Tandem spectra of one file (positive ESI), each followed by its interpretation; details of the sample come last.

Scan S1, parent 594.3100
m/z = 277.1793, i = 37, ann = C17H25O3+
m/z = 251.0464, i = 34
m/z = 217.1588, i = 45, ann = C15H21O+
m/z = 199.1481, i = 75, ann = C15H19+
m/z = 169.0861, i = 35, ann = C9H13O3+
m/z = 133.0861, i = 59
m/z = 119.0856, i = 33, ann = C9H11+
m/z = 109.0651, i = 78, ann = C7H9O+
m/z = 95.0859, i = 40, ann = C7H11+
m/z = 93.0703, i = 39, ann = C7H9+
m/z = 89.0602, i = 100, ann = C4H9O2+
m/z = 87.0446, i = 47, ann = C4H7O2+
m/z = 81.0704, i = 55, ann = C6H9+
m/z = 79.0548, i = 44, ann = C6H7+
Call: Likely formula C27H44O13 ([M+NH4]+, ion C27H48NO13+). Eluted at 4.5 min.

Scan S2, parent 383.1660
m/z = 383.1664, i = 100, ann = C17H28NaO8+ (precursor)
m/z = 324.1495, i = 12
m/z = 323.1796, i = 3
m/z = 323.1462, i = 58, ann = C15H24NaO6+
m/z = 285.1852, i = 2
m/z = 264.1274, i = 2
m/z = 263.1250, i = 14, ann = C13H20NaO4+
m/z = 203.1040, i = 3, ann = C11H16NaO2+
m/z = 122.1047, i = 7
m/z = 121.1013, i = 61, ann = C9H13+
m/z = 94.0736, i = 3
m/z = 93.0703, i = 28, ann = C7H9+
m/z = 83.0110, i = 3, ann = C2H4NaO2+
m/z = 79.0548, i = 22, ann = C6H7+
Call: Likely formula C17H28O8 ([M+Na]+, ion C17H28NaO8+). Likely class: Carboxylic acids and derivatives. Eluted at 4.3 min.
Ranked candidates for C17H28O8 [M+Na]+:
- 4,6,8-triacetyloxynonan-2-yl acetate, CC(=O)OC(C)CC(CC(CC(C)OC(C)=O)OC(C)=O)OC(C)=O: 0.06
- [(2R,3R,4R,5S)-3,4,5-triacetyloxynonan-2-yl] acetate, CCCCC(OC(C)=O)C(OC(C)=O)C(OC(C)=O)C(C)OC(C)=O: 0.04
- something else: 0.90

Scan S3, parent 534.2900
m/z = 337.1996, i = 11
m/z = 277.1792, i = 14, ann = C17H25O3+
m/z = 218.1621, i = 11
m/z = 217.1586, i = 58, ann = C15H21O+
m/z = 199.1480, i = 26, ann = C15H19+
m/z = 160.1201, i = 15
m/z = 159.1167, i = 100, ann = C12H15+
m/z = 157.1011, i = 17, ann = C12H13+
m/z = 145.1011, i = 15, ann = C11H13+
m/z = 131.0856, i = 20, ann = C10H11+
m/z = 119.0856, i = 10, ann = C9H11+
m/z = 117.0701, i = 20, ann = C9H9+
m/z = 105.0702, i = 11, ann = C8H9+
m/z = 89.0601, i = 16, ann = C4H9O2+
Call: Likely formula C25H40O11 ([M+NH4]+, ion C25H44NO11+). Eluted at 4.6 min.

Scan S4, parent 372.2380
m/z = 327.1136, i = 20
m/z = 295.1900, i = 39, ann = C17H27O4+
m/z = 278.1827, i = 23
m/z = 277.1794, i = 100, ann = C17H25O3+
m/z = 267.1952, i = 44, ann = C16H27O3+
m/z = 249.1845, i = 76, ann = C16H25O2+
m/z = 235.1689, i = 25, ann = C15H23O2+
m/z = 231.1744, i = 18, ann = C16H23O+
m/z = 221.1168, i = 60
m/z = 193.1222, i = 28, ann = C12H17O2+
m/z = 175.1117, i = 21, ann = C12H15O+
m/z = 165.1270, i = 18, ann = C11H17O+
m/z = 137.0594, i = 17, ann = C8H9O2+
m/z = 133.1013, i = 17
Call: Likely formula C19H30O6 ([M+NH4]+, ion C19H34NO6+). Eluted at 4.6 min.

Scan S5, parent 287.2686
m/z = 287.2689, i = 27, ann = C16H35N2O2+ (precursor)
m/z = 271.2455, i = 3
m/z = 270.2423, i = 13, ann = C16H32NO2+
m/z = 227.2196, i = 18
m/z = 226.2163, i = 100, ann = C14H28NO+
m/z = 88.0762, i = 3
Call: Likely formula C16H34N2O2 ([M+H]+, ion C16H35N2O2+). Eluted at 4.3 min.
Ranked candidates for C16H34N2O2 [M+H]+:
- N-[2-(2-hydroxyethylamino)ethyl]dodecanamide, CCCCCCCCCCCC(=O)NCCNCCO: 0.47
- N-(2-aminoethyl)-N-(2-hydroxyethyl)dodecanamide, CCCCCCCCCCCC(=O)N(CCN)CCO: 0.05
- something else: 0.48

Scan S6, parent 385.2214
m/z = 205.1584, i = 13, ann = C14H21O+
m/z = 187.1479, i = 17, ann = C14H19+
m/z = 147.1166, i = 100, ann = C11H15+
m/z = 145.1010, i = 14, ann = C11H13+
m/z = 131.0854, i = 10, ann = C10H11+
m/z = 121.1012, i = 15, ann = C9H13+
m/z = 119.0856, i = 23, ann = C9H11+
m/z = 107.0858, i = 12, ann = C8H11+
m/z = 105.0701, i = 28, ann = C8H9+
m/z = 95.0859, i = 12, ann = C7H11+
m/z = 93.0703, i = 13, ann = C7H9+
m/z = 91.0546, i = 17, ann = C7H7+
m/z = 81.0704, i = 16, ann = C6H9+
m/z = 79.0547, i = 9, ann = C6H7+
Call: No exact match. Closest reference: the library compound, CC(=O)CCC1=C(C)C(OC2OC(CO)C(O)C(O)C2O)C(O)CC1(C)C ([M+H-H2O]+ 371.2064), shifted by +14.0157 (+CH2). That gives C20H33O7+. Likely change: one more CH2 (methylated form or homolog). The scaffold is a hypothesis. Eluted at 4.7 min.

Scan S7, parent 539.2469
m/z = 539.2457, i = 100, ann = C25H40NaO11+ (precursor)
m/z = 481.2408, i = 22, ann = C23H38NaO9+
m/z = 480.2281, i = 19
m/z = 479.2256, i = 63, ann = C23H36NaO9+
m/z = 421.2194, i = 17, ann = C21H34NaO7+
m/z = 419.2034, i = 41, ann = C21H32NaO7+
m/z = 359.1828, i = 22, ann = C19H28NaO5+
m/z = 299.1618, i = 12, ann = C17H24NaO3+
m/z = 217.1586, i = 12, ann = C15H21O+
m/z = 159.1167, i = 43, ann = C12H15+
m/z = 133.0859, i = 12
m/z = 131.0854, i = 12, ann = C10H11+
m/z = 117.0701, i = 14, ann = C9H9+
m/z = 89.0602, i = 21, ann = C4H9O2+
Call: Likely formula C25H40O11 ([M+Na]+, ion C25H40NaO11+). This ion alone may not settle the call. Eluted at 4.6 min.

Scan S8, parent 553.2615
m/z = 553.2609, i = 100, ann = C26H42NaO11+ (precursor)
m/z = 495.2163, i = 27
m/z = 494.2433, i = 19
m/z = 493.2401, i = 55, ann = C24H38NaO9+
m/z = 435.1945, i = 13
m/z = 434.2224, i = 11
m/z = 433.2190, i = 35, ann = C22H34NaO7+
m/z = 373.1978, i = 23, ann = C20H30NaO5+
m/z = 313.1767, i = 12, ann = C18H26NaO3+
m/z = 289.1533, i = 17
m/z = 173.1323, i = 52, ann = C13H17+
m/z = 145.1010, i = 15, ann = C11H13+
m/z = 131.0854, i = 20, ann = C10H11+
m/z = 117.0700, i = 13, ann = C9H9+
Call: Likely formula C26H42O11 ([M+Na]+, ion C26H42NaO11+). Eluted at 4.8 min.

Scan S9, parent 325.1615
m/z = 325.1615, i = 100, ann = C15H26NaO6+ (precursor)
m/z = 266.1443, i = 7
m/z = 265.1406, i = 37, ann = C13H22NaO4+
m/z = 187.1478, i = 5, ann = C14H19+
m/z = 183.1376, i = 5, ann = C11H19O2+
m/z = 147.1167, i = 12, ann = C11H15+
m/z = 145.1011, i = 5, ann = C11H13+
m/z = 124.1202, i = 9
m/z = 123.1169, i = 75, ann = C9H15+
m/z = 121.1013, i = 6, ann = C9H13+
m/z = 119.0857, i = 7, ann = C9H11+
m/z = 105.0702, i = 6, ann = C8H9+
m/z = 95.0859, i = 6, ann = C7H11+
m/z = 81.0704, i = 42, ann = C6H9+
Call: Likely formula C15H26O6 ([M+Na]+, ion C15H26NaO6+). Likely class: Carboxylic acids and derivatives. Eluted at 4.7 min.
Ranked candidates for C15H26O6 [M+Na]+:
- (3,6-diacetyloxy-2,4-dimethylheptyl) acetate, CC(=O)OCC(C)C(OC(C)=O)C(C)CC(C)OC(C)=O: 0.05
- [(3R,4S,6R)-4,6-diacetyloxy-7-methyloctan-3-yl] acetate, CCC(OC(C)=O)C(CC(OC(C)=O)C(C)C)OC(C)=O: 0.04
- CCCCCC(OC(C)=O)C(CCOC(C)=O)OC(C)=O (in silico): 0.03
- something else: 0.88

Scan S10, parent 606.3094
m/z = 349.2002, i = 27, ann = C20H29O5+
m/z = 289.1793, i = 57, ann = C18H25O3+
m/z = 229.1585, i = 82, ann = C16H21O+
m/z = 211.1479, i = 38, ann = C16H19+
m/z = 171.1166, i = 100, ann = C13H15+
m/z = 169.1009, i = 23, ann = C13H13+
m/z = 145.1010, i = 31, ann = C11H13+
m/z = 143.0857, i = 24, ann = C11H11+
m/z = 133.0859, i = 32
m/z = 131.0856, i = 40, ann = C10H11+
m/z = 129.0698, i = 25, ann = C10H9+
m/z = 119.0856, i = 26, ann = C9H11+
m/z = 95.0495, i = 61, ann = C6H7O+
m/z = 89.0602, i = 51, ann = C4H9O2+
Call: Likely formula C28H44O13 ([M+NH4]+, ion C28H48NO13+). Eluted at 4.6 min.

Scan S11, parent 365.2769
m/z = 365.2771, i = 100, ann = C19H38N2NaO3+ (precursor)
m/z = 321.2883, i = 1
m/z = 309.2789, i = 1
m/z = 308.2745, i = 13
m/z = 307.2715, i = 58, ann = C17H36N2NaO+
m/z = 307.1520, i = 1
m/z = 263.2173, i = 10
m/z = 262.2138, i = 41, ann = C15H29NNaO+
m/z = 241.2352, i = 7
m/z = 240.2318, i = 34, ann = C15H30NO+
m/z = 183.1747, i = 1
m/z = 127.0561, i = 3
m/z = 126.0526, i = 57, ann = C4H9NNaO2+
m/z = 95.0860, i = 1
Call: Lauramidopropyl betaine, CCCCCCCCCCCC(=O)NCCC[N+](C)(C)CC(=O)[O-] or a close isomer (C19H38N2O3, [M+Na]+). Likely class: Carboxylic acids and derivatives. Eluted at 4.3 min.
Ranked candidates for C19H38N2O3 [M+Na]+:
- Lauramidopropyl betaine, CCCCCCCCCCCC(=O)NCCC[N+](C)(C)CC(=O)[O-]: 0.93
- something else: 0.07

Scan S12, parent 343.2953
m/z = 242.2375, i = 1
m/z = 241.2352, i = 21
m/z = 240.2319, i = 100, ann = C15H30NO+
m/z = 226.2162, i = 40, ann = C14H28NO+
m/z = 183.1744, i = 3
m/z = 109.1014, i = 2
m/z = 95.0859, i = 2
m/z = 89.0602, i = 1
m/z = 81.0704, i = 1
Call: The ion is C19H39N2O3+. Likely class: Carboxylic acids and derivatives. Eluted at 4.3 min.

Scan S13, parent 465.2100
m/z = 465.2087, i = 100, ann = C22H34NaO9+ (precursor)
m/z = 407.2033, i = 36, ann = C20H32NaO7+
m/z = 406.1910, i = 19
m/z = 405.1879, i = 65, ann = C20H30NaO7+
m/z = 347.1826, i = 19, ann = C18H28NaO5+
m/z = 345.1668, i = 26, ann = C18H26NaO5+
m/z = 203.1430, i = 14, ann = C14H19O+
m/z = 148.1204, i = 12
m/z = 147.1168, i = 52, ann = C11H15+
m/z = 145.1011, i = 19, ann = C11H13+
m/z = 119.0857, i = 31, ann = C9H11+
m/z = 105.0703, i = 24, ann = C8H9+
m/z = 93.0704, i = 12, ann = C7H9+
m/z = 91.0547, i = 16, ann = C7H7+
Call: Likely formula C22H34O9 ([M+Na]+, ion C22H34NaO9+). Eluted at 4.4 min.

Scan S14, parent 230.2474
m/z = 230.2475, i = 100, ann = C14H32NO+ (precursor)
m/z = 213.2444, i = 1
m/z = 213.2039, i = 1
m/z = 212.2401, i = 4
m/z = 212.2008, i = 6
m/z = 203.2198, i = 3
m/z = 202.2162, i = 17, ann = C12H28NO+
m/z = 184.2058, i = 1, ann = C12H26N+
m/z = 85.1017, i = 1, ann = C6H13+
Call: Likely formula C14H31NO ([M+H]+, ion C14H32NO+). Eluted at 4.8 min.

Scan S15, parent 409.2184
m/z = 409.2191, i = 100, ann = C20H34NaO7+ (precursor)
m/z = 351.1765, i = 25
m/z = 350.2014, i = 15
m/z = 349.1979, i = 56, ann = C18H30NaO5+
m/z = 291.1564, i = 7, ann = C15H24NaO4+
m/z = 289.1768, i = 24, ann = C16H26NaO3+
m/z = 189.1636, i = 17, ann = C14H21+
m/z = 149.1323, i = 24, ann = C11H17+
m/z = 133.1011, i = 9
m/z = 121.1012, i = 8, ann = C9H13+
m/z = 107.0858, i = 14, ann = C8H11+
m/z = 95.0859, i = 10, ann = C7H11+
m/z = 93.0703, i = 11, ann = C7H9+
m/z = 81.0704, i = 8, ann = C6H9+
Call: Likely formula C20H34O7 ([M+Na]+, ion C20H34NaO7+). Eluted at 4.8 min.

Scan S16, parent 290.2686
m/z = 290.2684, i = 100, ann = C16H36NO3+ (precursor)
m/z = 272.2577, i = 2, ann = C16H34NO2+
m/z = 243.2507, i = 7
m/z = 242.2474, i = 34, ann = C15H32NO+
m/z = 122.0812, i = 7, ann = C4H12NO3+
m/z = 118.0863, i = 4, ann = C5H12NO2+
m/z = 104.0709, i = 1
m/z = 88.0761, i = 6, ann = C4H10NO+
m/z = 86.0605, i = 1
m/z = 85.1016, i = 1
Call: Likely formula C16H35NO3 ([M+H]+, ion C16H36NO3+). Likely class: Organonitrogen compounds. Eluted at 4.5 min.
Ranked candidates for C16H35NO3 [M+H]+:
- N,N-bis(2-hydroxyethyl)dodecan-1-amine oxide, CCCCCCCCCCCC[N+]([O-])(CCO)CCO: 0.46
- something else: 0.54

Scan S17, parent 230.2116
m/z = 230.2138, i = 79, ann = C13H28NO2+ (precursor)
m/z = 213.2443, i = 5
m/z = 213.2041, i = 5
m/z = 212.2401, i = 25
m/z = 212.2008, i = 34, ann = C13H26NO+
m/z = 203.2197, i = 16
m/z = 202.2162, i = 100, ann = C12H28NO+
m/z = 184.2059, i = 8, ann = C12H26N+
m/z = 148.0870, i = 3
m/z = 85.1017, i = 8, ann = C6H13+
Call: Likely formula C13H27NO2 ([M+H]+, ion C13H28NO2+). Eluted at 4.8 min.

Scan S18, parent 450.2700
m/z = 313.2007, i = 37, ann = C17H29O5+
m/z = 253.1793, i = 62, ann = C15H25O3+
m/z = 193.1586, i = 73, ann = C13H21O+
m/z = 175.1480, i = 100, ann = C13H19+
m/z = 171.1014, i = 58, ann = C9H15O3+
m/z = 149.1323, i = 46, ann = C11H17+
m/z = 133.1011, i = 66
m/z = 119.0857, i = 73, ann = C9H11+
m/z = 111.0806, i = 59, ann = C7H11O+
m/z = 105.0702, i = 61, ann = C8H9+
m/z = 95.0859, i = 47, ann = C7H11+
m/z = 93.0703, i = 92, ann = C7H9+
m/z = 83.0496, i = 43, ann = C5H7O+
m/z = 81.0704, i = 41, ann = C6H9+
Call: Likely formula C21H36O9 ([M+NH4]+, ion C21H40NO9+). Eluted at 4.3 min.

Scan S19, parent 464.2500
m/z = 405.1875, i = 5
m/z = 387.2001, i = 4
m/z = 345.1663, i = 3
m/z = 207.1377, i = 2
m/z = 148.1199, i = 16
m/z = 147.1167, i = 100, ann = C11H15+
m/z = 120.0890, i = 3
m/z = 119.0856, i = 25, ann = C9H11+
m/z = 106.0733, i = 2
m/z = 105.0702, i = 25, ann = C8H9+
m/z = 93.0703, i = 4, ann = C7H9+
m/z = 91.0546, i = 19, ann = C7H7+
m/z = 81.0704, i = 5, ann = C6H9+
m/z = 79.0548, i = 3
Call: Likely formula C21H34O10 ([M+NH4]+, ion C21H38NO10+). Likely class: Carboxylic acids and derivatives. Eluted at 4.5 min.

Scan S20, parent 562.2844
m/z = 263.1636, i = 14, ann = C16H23O3+
m/z = 247.1722, i = 15
m/z = 246.1565, i = 20
m/z = 245.1532, i = 100, ann = C16H21O2+
m/z = 227.1429, i = 14, ann = C16H19O+
m/z = 185.1322, i = 40, ann = C14H17+
m/z = 157.1010, i = 14, ann = C12H13+
m/z = 145.1010, i = 39, ann = C11H13+
m/z = 143.0854, i = 16, ann = C11H11+
m/z = 131.0854, i = 21, ann = C10H11+
m/z = 119.0856, i = 15, ann = C9H11+
m/z = 105.0701, i = 14, ann = C8H9+
m/z = 93.0703, i = 15, ann = C7H9+
m/z = 89.0602, i = 14, ann = C4H9O2+
Call: Likely formula C26H40O12 ([M+NH4]+, ion C26H44NO12+). Eluted at 4.8 min.

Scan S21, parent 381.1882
m/z = 381.1880, i = 100, ann = C18H30NaO7+ (precursor)
m/z = 323.1458, i = 21, ann = C15H24NaO6+
m/z = 322.1702, i = 15
m/z = 321.1667, i = 68, ann = C16H26NaO5+
m/z = 263.1252, i = 4, ann = C13H20NaO4+
m/z = 261.1458, i = 16, ann = C14H22NaO3+
m/z = 179.1429, i = 5, ann = C12H19O+
m/z = 161.1324, i = 21, ann = C12H17+
m/z = 133.1011, i = 6
m/z = 121.1013, i = 34, ann = C9H13+
m/z = 119.0856, i = 5, ann = C9H11+
m/z = 105.0702, i = 6, ann = C8H9+
m/z = 93.0703, i = 13, ann = C7H9+
m/z = 79.0548, i = 10, ann = C6H7+
Call: Likely formula C18H30O7 ([M+Na]+, ion C18H30NaO7+). Eluted at 4.3 min.

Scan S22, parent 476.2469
m/z = 237.1482, i = 19, ann = C14H21O3+
m/z = 220.1415, i = 17
m/z = 219.1377, i = 80, ann = C14H19O2+
m/z = 201.1273, i = 27, ann = C14H17O+
m/z = 183.1163, i = 16, ann = C14H15+
m/z = 177.1270, i = 17, ann = C12H17O+
m/z = 173.1323, i = 18, ann = C13H17+
m/z = 159.1167, i = 100, ann = C12H15+
m/z = 131.0856, i = 24, ann = C10H11+
m/z = 119.0857, i = 29, ann = C9H11+
m/z = 117.0700, i = 17, ann = C9H9+
m/z = 105.0702, i = 18, ann = C8H9+
m/z = 98.9846, i = 28
m/z = 81.0704, i = 17, ann = C6H9+
Call: Likely formula C22H34O10 ([M+NH4]+, ion C22H38NO10+). Eluted at 4.6 min.

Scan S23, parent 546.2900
m/z = 289.1794, i = 31, ann = C18H25O3+
m/z = 231.1742, i = 28, ann = C16H23O+
m/z = 230.1617, i = 21
m/z = 229.1584, i = 100, ann = C16H21O+
m/z = 213.1635, i = 26, ann = C16H21+
m/z = 173.1322, i = 30, ann = C13H17+
m/z = 171.1166, i = 47, ann = C13H15+
m/z = 145.1011, i = 58, ann = C11H13+
m/z = 131.0855, i = 30, ann = C10H11+
m/z = 119.0856, i = 23, ann = C9H11+
m/z = 117.0700, i = 22, ann = C9H9+
m/z = 107.0858, i = 20, ann = C8H11+
m/z = 95.0495, i = 27, ann = C6H7O+
m/z = 89.0601, i = 30, ann = C4H9O2+
Call: Likely formula C26H40O11 ([M+NH4]+, ion C26H44NO11+). Eluted at 4.7 min.

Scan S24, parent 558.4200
m/z = 447.3549, i = 10
m/z = 337.1638, i = 21
m/z = 233.1749, i = 17, ann = C12H25O4+
m/z = 177.1122, i = 21
m/z = 175.1330, i = 34, ann = C9H19O3+
m/z = 133.0859, i = 59
m/z = 117.0912, i = 76, ann = C6H13O2+
m/z = 115.0755, i = 19, ann = C6H11O2+
m/z = 95.0859, i = 15, ann = C7H11+
m/z = 93.0712, i = 12
m/z = 89.0602, i = 100, ann = C4H9O2+
m/z = 87.0445, i = 38, ann = C4H7O2+
m/z = 81.0705, i = 16, ann = C6H9+
m/z = 79.0554, i = 10
Call: Likely formula C27H56O10 ([M+NH4]+, ion C27H60NO10+). Likely class: Organooxygen compounds. Eluted at 4.3 min.

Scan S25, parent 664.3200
m/z = 287.1636, i = 51, ann = C18H23O3+
m/z = 227.1429, i = 100, ann = C16H19O+
m/z = 209.1324, i = 26, ann = C16H17+
m/z = 185.1324, i = 42, ann = C14H17+
m/z = 169.1010, i = 69, ann = C13H13+
m/z = 143.0856, i = 26, ann = C11H11+
m/z = 141.0698, i = 24, ann = C11H9+
m/z = 131.0855, i = 26, ann = C10H11+
m/z = 105.0701, i = 24, ann = C8H9+
m/z = 95.0496, i = 96, ann = C6H7O+
m/z = 91.0547, i = 26, ann = C7H7+
m/z = 89.0602, i = 36, ann = C4H9O2+
m/z = 81.0340, i = 29, ann = C5H5O+
m/z = 79.0548, i = 29, ann = C6H7+
Call: Likely formula C30H46O15 ([M+NH4]+, ion C30H50NO15+). Eluted at 4.4 min.

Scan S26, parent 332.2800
m/z = 332.2790, i = 21, ann = C18H38NO4+ (precursor)
m/z = 270.2423, i = 14, ann = C16H32NO2+
m/z = 179.1427, i = 3
m/z = 161.1323, i = 3
m/z = 153.1271, i = 4, ann = C10H17O+
m/z = 150.1123, i = 8, ann = C6H16NO3+
m/z = 135.1167, i = 7, ann = C10H15+
m/z = 107.0857, i = 4
m/z = 95.0859, i = 4, ann = C7H11+
m/z = 93.0702, i = 4
m/z = 88.0762, i = 4
m/z = 88.0478, i = 6
m/z = 87.0445, i = 100, ann = C4H7O2+
m/z = 81.0704, i = 3
Call: Tentative composition C18H38NO4+. Eluted at 4.8 min.

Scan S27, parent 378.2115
m/z = 320.1545, i = 5
m/z = 319.1510, i = 35
m/z = 301.1641, i = 11, ann = C15H25O6+
m/z = 259.1301, i = 7
m/z = 241.1432, i = 5, ann = C13H21O4+
m/z = 237.1481, i = 21, ann = C14H21O3+
m/z = 181.1220, i = 5, ann = C11H17O2+
m/z = 177.1272, i = 15, ann = C12H17O+
m/z = 135.1167, i = 6, ann = C10H15+
m/z = 122.1046, i = 14
m/z = 121.1013, i = 100, ann = C9H13+
m/z = 94.0736, i = 4
m/z = 93.0703, i = 41, ann = C7H9+
m/z = 79.0548, i = 34, ann = C6H7+
Call: Likely formula C17H28O8 ([M+NH4]+, ion C17H32NO8+). Likely class: Carboxylic acids and derivatives. Eluted at 4.3 min.
Ranked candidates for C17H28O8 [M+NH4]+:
- 4,6,8-triacetyloxynonan-2-yl acetate, CC(=O)OC(C)CC(CC(CC(C)OC(C)=O)OC(C)=O)OC(C)=O: 0.21
- [5-acetyloxy-3,3-bis(2-acetyloxyethyl)pentyl] acetate, CC(=O)OCCC(CCOC(C)=O)(CCOC(C)=O)CCOC(C)=O: 0.14
- [(2R,3R,4R,5S)-3,4,5-triacetyloxynonan-2-yl] acetate, CCCCC(OC(C)=O)C(OC(C)=O)C(OC(C)=O)C(C)OC(C)=O: 0.06
- something else: 0.59

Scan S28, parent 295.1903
m/z = 295.1946, i = 4
m/z = 277.1840, i = 13
m/z = 249.1845, i = 13, ann = C16H25O2+
m/z = 239.1273, i = 4, ann = C13H19O4+
m/z = 231.1739, i = 3
m/z = 221.1168, i = 10, ann = C13H17O3+
m/z = 175.1114, i = 6, ann = C12H15O+
m/z = 161.0957, i = 4, ann = C11H13O+
m/z = 149.0961, i = 4
m/z = 133.1026, i = 4
m/z = 133.0648, i = 100, ann = C9H9O+
m/z = 107.0858, i = 4
m/z = 95.0859, i = 4, ann = C7H11+
m/z = 81.0704, i = 4
Call: The ion is C17H27O4+. Eluted at 4.6 min.

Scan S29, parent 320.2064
m/z = 261.1459, i = 2
m/z = 244.1623, i = 2
m/z = 243.1587, i = 14, ann = C13H23O4+
m/z = 184.1414, i = 1
m/z = 183.1377, i = 9, ann = C11H19O2+
m/z = 179.1428, i = 4, ann = C12H19O+
m/z = 124.1202, i = 12
m/z = 123.1169, i = 100, ann = C9H15+
m/z = 95.0859, i = 3
m/z = 82.0737, i = 4
m/z = 81.0704, i = 51, ann = C6H9+
m/z = 79.0547, i = 1
Call: Likely formula C15H26O6 ([M+NH4]+, ion C15H30NO6+). Eluted at 4.7 min.
Ranked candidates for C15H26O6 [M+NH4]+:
- 2,2-bis(acetyloxymethyl)heptyl acetate, CCCCCC(COC(C)=O)(COC(C)=O)COC(C)=O: 0.32
- (6,7-diacetyloxy-5-ethylheptyl) acetate, CCC(CCCCOC(C)=O)C(COC(C)=O)OC(C)=O: 0.04
- CCCCCCC(OC(C)=O)C(COC(C)=O)OC(C)=O (in silico): 0.04
- something else: 0.60

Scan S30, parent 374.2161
m/z = 239.1644, i = 7, ann = C14H23O3+
m/z = 238.1516, i = 20
m/z = 237.1483, i = 100, ann = C14H21O3+
m/z = 226.2162, i = 8, ann = C14H28NO+
m/z = 178.1306, i = 10
m/z = 177.1272, i = 60, ann = C12H17O+
m/z = 161.1324, i = 13, ann = C12H17+
m/z = 159.1167, i = 9, ann = C12H15+
m/z = 135.1168, i = 13, ann = C10H15+
m/z = 133.1011, i = 7
m/z = 121.1013, i = 10, ann = C9H13+
m/z = 119.0856, i = 10, ann = C9H11+
m/z = 105.0702, i = 7, ann = C8H9+
m/z = 93.0703, i = 8, ann = C7H9+
Call: Likely formula C18H28O7 ([M+NH4]+, ion C18H32NO7+). Eluted at 4.3 min.

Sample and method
Sample origin: Homo sapiens
Mass spectrometer: Q Exactive
Preparation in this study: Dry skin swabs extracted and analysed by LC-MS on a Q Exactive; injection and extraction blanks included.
Sample metadata: time: 0 days since placement; clinical group: pre rupture; material: skin swab, left hip (dry swab)
Study: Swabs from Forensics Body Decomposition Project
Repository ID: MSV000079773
